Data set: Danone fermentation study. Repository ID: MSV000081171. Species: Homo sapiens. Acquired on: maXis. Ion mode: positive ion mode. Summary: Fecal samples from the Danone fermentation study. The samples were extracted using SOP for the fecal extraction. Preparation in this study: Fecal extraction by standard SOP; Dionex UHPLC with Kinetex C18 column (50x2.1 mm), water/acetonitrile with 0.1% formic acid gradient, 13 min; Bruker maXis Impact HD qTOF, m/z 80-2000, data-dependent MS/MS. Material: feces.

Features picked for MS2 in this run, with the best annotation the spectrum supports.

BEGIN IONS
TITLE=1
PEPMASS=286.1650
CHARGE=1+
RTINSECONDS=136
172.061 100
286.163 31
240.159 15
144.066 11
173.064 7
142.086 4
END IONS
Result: Main product ions: 240.159 C13H22NO3+, 172.061 C7H10NO4+, 144.066 C6H10NO3+. Ion C14H24NO5+, likely [M+H]+ of C14H23NO5; structure open. Likely class: Carboxylic acids and derivatives. Confidence 0.93.

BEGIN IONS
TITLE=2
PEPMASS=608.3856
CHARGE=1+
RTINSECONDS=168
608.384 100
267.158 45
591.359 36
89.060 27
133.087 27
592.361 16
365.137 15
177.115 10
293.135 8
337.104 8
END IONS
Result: Assigned ions: 591.359 C26H55O14+, 267.158 C15H23O4+, 89.060 C4H9O2+. Composition C26H58NO14+; not identified further. Likely class: Organooxygen compounds. Confidence 0.99.

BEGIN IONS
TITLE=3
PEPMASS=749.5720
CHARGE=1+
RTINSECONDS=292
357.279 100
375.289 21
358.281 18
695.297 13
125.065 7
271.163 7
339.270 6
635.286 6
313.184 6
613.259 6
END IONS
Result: Composition C48H77O6+; not identified further. Confidence 0.98.

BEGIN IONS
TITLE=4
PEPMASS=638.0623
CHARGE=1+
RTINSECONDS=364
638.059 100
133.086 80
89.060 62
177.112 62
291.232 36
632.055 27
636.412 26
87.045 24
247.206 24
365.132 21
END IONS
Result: Formula only (level 4): C24H19BrF3N7O6, [M+H]+.

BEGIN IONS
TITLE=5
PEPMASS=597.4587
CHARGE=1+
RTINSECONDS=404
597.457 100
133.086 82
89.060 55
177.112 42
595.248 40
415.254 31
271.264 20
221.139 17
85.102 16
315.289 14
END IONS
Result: Ion C31H65O10+, likely [M+H]+ of C31H64O10; structure open. Likely class: Organooxygen compounds. Confidence 0.96.
Candidates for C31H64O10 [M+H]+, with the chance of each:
- CCCCCCCCCCCCCOCCOCCOCCOCCOCCOCCOCCOCCOCCO, p=26%
- CC(C)CCCCCCCCCCOCCOCCOCCOCCOCCOCCOCCOCCOCCO, p=4%
- CCCCCCCCCCC(C)COCCOCCOCCOCCOCCOCCOCCOCCOCCO, p=3%
- not listed, p=67%

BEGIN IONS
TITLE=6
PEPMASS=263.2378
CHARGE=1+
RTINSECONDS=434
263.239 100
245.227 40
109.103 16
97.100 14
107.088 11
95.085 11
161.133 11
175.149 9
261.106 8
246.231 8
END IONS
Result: Main product ions: 245.227 C18H29+, 161.133 C12H17+, 97.100 C7H13+, 95.085 C7H11+. Composition C18H31O+; not identified further. Confidence 0.95.
